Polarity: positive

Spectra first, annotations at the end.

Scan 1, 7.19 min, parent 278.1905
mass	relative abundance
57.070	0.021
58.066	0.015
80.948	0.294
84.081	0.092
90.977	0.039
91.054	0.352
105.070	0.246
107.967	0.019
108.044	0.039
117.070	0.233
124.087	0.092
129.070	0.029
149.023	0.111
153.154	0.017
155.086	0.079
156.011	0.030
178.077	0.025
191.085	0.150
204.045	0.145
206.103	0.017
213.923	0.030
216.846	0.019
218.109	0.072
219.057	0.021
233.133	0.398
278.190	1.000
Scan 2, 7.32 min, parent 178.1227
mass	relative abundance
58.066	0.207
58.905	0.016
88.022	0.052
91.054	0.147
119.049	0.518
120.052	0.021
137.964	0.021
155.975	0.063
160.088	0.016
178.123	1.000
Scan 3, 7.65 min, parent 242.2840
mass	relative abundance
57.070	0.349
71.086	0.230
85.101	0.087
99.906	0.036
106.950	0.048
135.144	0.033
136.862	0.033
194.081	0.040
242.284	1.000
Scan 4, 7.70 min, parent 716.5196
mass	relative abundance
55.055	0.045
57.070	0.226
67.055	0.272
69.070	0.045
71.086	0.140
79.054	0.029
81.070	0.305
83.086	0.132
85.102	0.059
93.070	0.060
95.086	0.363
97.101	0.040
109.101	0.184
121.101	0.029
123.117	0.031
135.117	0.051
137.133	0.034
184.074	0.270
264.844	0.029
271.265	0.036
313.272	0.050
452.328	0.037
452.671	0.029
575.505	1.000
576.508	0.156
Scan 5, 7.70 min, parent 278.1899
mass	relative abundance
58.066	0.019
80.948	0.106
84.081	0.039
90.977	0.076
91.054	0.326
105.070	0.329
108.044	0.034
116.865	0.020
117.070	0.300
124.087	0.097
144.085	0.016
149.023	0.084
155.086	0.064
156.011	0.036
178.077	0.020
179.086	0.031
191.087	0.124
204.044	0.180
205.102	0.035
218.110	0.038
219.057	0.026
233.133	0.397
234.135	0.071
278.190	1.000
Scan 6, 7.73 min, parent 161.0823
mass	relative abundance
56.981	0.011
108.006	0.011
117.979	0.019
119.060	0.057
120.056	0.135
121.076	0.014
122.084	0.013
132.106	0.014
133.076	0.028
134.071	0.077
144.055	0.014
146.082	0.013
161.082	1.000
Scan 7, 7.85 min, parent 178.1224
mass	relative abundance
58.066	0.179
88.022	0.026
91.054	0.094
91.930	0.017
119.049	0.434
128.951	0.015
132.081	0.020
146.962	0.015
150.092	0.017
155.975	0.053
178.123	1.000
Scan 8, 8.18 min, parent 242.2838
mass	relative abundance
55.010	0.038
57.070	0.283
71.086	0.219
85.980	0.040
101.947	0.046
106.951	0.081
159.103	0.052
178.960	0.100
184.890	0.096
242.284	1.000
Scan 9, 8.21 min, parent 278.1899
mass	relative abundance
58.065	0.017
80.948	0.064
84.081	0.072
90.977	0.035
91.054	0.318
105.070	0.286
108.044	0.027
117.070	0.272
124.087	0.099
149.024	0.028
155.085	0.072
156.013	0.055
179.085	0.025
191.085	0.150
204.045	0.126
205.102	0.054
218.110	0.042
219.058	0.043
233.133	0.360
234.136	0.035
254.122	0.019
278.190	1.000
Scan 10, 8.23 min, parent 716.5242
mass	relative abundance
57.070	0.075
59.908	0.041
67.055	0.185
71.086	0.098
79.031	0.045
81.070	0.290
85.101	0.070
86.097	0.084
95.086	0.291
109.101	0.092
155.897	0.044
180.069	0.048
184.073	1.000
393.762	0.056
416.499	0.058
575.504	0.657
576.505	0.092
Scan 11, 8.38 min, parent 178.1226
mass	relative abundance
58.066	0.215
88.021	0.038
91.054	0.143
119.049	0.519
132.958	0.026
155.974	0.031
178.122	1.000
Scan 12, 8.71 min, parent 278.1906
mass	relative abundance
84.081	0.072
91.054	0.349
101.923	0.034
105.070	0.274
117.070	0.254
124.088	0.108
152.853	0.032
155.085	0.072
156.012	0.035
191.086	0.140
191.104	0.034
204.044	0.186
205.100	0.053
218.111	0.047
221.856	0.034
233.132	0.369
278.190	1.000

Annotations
1 (278.1905): Ion formula C20H24N+; adduct and structure open. Class: Dibenzocycloheptenes.
Peaks: 57.070 C4H9+; 84.081 C5H10N+; 91.054 C7H7+; 105.070 C8H9+; 117.070 C9H9+; 129.070 C10H9+; 155.086 C12H11+; 191.085 C15H11+ (loss of C5H13N); 218.109 C17H14+•; 233.133 C18H17+ (loss of C2H7N); 278.190 C20H24N+ (precursor)
2 (178.1227): Ion formula C11H16NO+; adduct and structure open. Class: Benzene and substituted derivatives.
Peaks: 58.066 C3H8N+; 91.054 C7H7+ (loss of C4H9NO); 119.049 C8H7O+ (loss of C3H9N); 178.123 C11H16NO+ (precursor)
Chance of each structure for C11H16NO [M]+: 34% (3-formylphenyl)methyl-trimethylazanium, C[N+](C)(C)Cc1cccc(C=O)c1; 27% (2-formylphenyl)methyl-trimethylazanium, C[N+](C)(C)Cc1ccccc1C=O; 16% trimethyl(phenacyl)azanium, C[N+](C)(C)CC(=O)c1ccccc1; 4% (4-formylphenyl)methyl-trimethylazanium, C[N+](C)(C)Cc1ccc(C=O)cc1; 19% not listed
3 (242.2840): Ion formula C16H36N+; adduct and structure open. Class: Organonitrogen compounds.
Peaks: 57.070 C4H9+; 71.086 C5H11+; 85.101 C6H13+; 242.284 C16H36N+ (precursor)
4 (716.5196): Ion formula C39H75NO8P+; adduct and structure open. Class: Glycerophospholipids.
Peaks: 55.055 C4H7+; 57.070 C4H9+; 67.055 C5H7+; 69.070 C5H9+; 71.086 C5H11+; 81.070 C6H9+; 83.086 C6H11+; 85.102 C6H13+; 93.070 C7H9+; 95.086 C7H11+; 109.101 C8H13+; 135.117 C10H15+; 184.074 C5H15NO4P+; 313.272 C19H37O3+; 575.505 C37H67O4+
5 (278.1899): Ion formula C20H24N+; adduct and structure open. Class: Dibenzocycloheptenes.
Peaks: 58.066 C3H8N+; 84.081 C5H10N+; 91.054 C7H7+; 105.070 C8H9+; 117.070 C9H9+; 155.086 C12H11+; 179.086 C14H11+ (loss of C6H13N); 191.087 C15H11+ (loss of C5H13N); 205.102 C16H13+ (loss of C4H11N); 233.133 C18H17+ (loss of C2H7N); 278.190 C20H24N+ (precursor)
6 (161.0823): Ion formula C8H9N4+; adduct and structure open.
Peaks: 119.060 C7H7N2+ (loss of CH2N2); 120.056 C6H6N3+ (loss of C2H3N); 121.076 C7H9N2+ (loss of CN2); 134.071 C7H8N3+ (loss of HCN); 144.055 C8H6N3+ (loss of NH3); 161.082 C8H9N4+ (precursor)
7 (178.1224): Ion formula C11H16NO+; adduct and structure open.
Peaks: 58.066 C3H8N+; 91.054 C7H7+ (loss of C4H9NO); 119.049 C8H7O+ (loss of C3H9N); 132.081 C9H10N+ (loss of C2H6O); 178.123 C11H16NO+ (precursor)
Chance of each structure for C11H16NO [M]+: 34% (3-formylphenyl)methyl-trimethylazanium, C[N+](C)(C)Cc1cccc(C=O)c1; 27% (2-formylphenyl)methyl-trimethylazanium, C[N+](C)(C)Cc1ccccc1C=O; 16% trimethyl(phenacyl)azanium, C[N+](C)(C)CC(=O)c1ccccc1; 4% (4-formylphenyl)methyl-trimethylazanium, C[N+](C)(C)Cc1ccc(C=O)cc1; 19% not listed
8 (242.2838): Ion formula C16H36N+; adduct and structure open. Class: Organonitrogen compounds.
Peaks: 57.070 C4H9+; 71.086 C5H11+; 242.284 C16H36N+ (precursor)
9 (278.1899): Ion formula C20H24N+; adduct and structure open. Class: Dibenzocycloheptenes.
Peaks: 58.065 C3H8N+; 84.081 C5H10N+; 91.054 C7H7+; 105.070 C8H9+; 117.070 C9H9+; 155.085 C12H11+; 179.085 C14H11+ (loss of C6H13N); 191.085 C15H11+ (loss of C5H13N); 205.102 C16H13+ (loss of C4H11N); 218.110 C17H14+•; 233.133 C18H17+ (loss of C2H7N); 278.190 C20H24N+ (precursor)
10 (716.5242): Ion formula C39H75NO8P+; adduct and structure open. Class: Glycerophospholipids.
Peaks: 57.070 C4H9+; 67.055 C5H7+; 71.086 C5H11+; 81.070 C6H9+; 85.101 C6H13+; 86.097 C5H12N+; 95.086 C7H11+; 109.101 C8H13+; 184.073 C5H15NO4P+; 575.504 C37H67O4+
11 (178.1226): Ion formula C11H16NO+; adduct and structure open. Class: Benzene and substituted derivatives.
Peaks: 58.066 C3H8N+; 91.054 C7H7+ (loss of C4H9NO); 119.049 C8H7O+ (loss of C3H9N); 178.122 C11H16NO+ (precursor)
Chance of each structure for C11H16NO [M]+: 34% (3-formylphenyl)methyl-trimethylazanium, C[N+](C)(C)Cc1cccc(C=O)c1; 27% (2-formylphenyl)methyl-trimethylazanium, C[N+](C)(C)Cc1ccccc1C=O; 16% trimethyl(phenacyl)azanium, C[N+](C)(C)CC(=O)c1ccccc1; 4% (4-formylphenyl)methyl-trimethylazanium, C[N+](C)(C)Cc1ccc(C=O)cc1; 19% not listed
12 (278.1906): Ion formula C20H24N+; adduct and structure open. Class: Dibenzocycloheptenes.
Peaks: 84.081 C5H10N+; 91.054 C7H7+; 105.070 C8H9+; 117.070 C9H9+; 155.085 C12H11+; 191.086 C15H11+ (loss of C5H13N); 205.100 C16H13+ (loss of C4H11N); 233.132 C18H17+ (loss of C2H7N); 278.190 C20H24N+ (precursor)
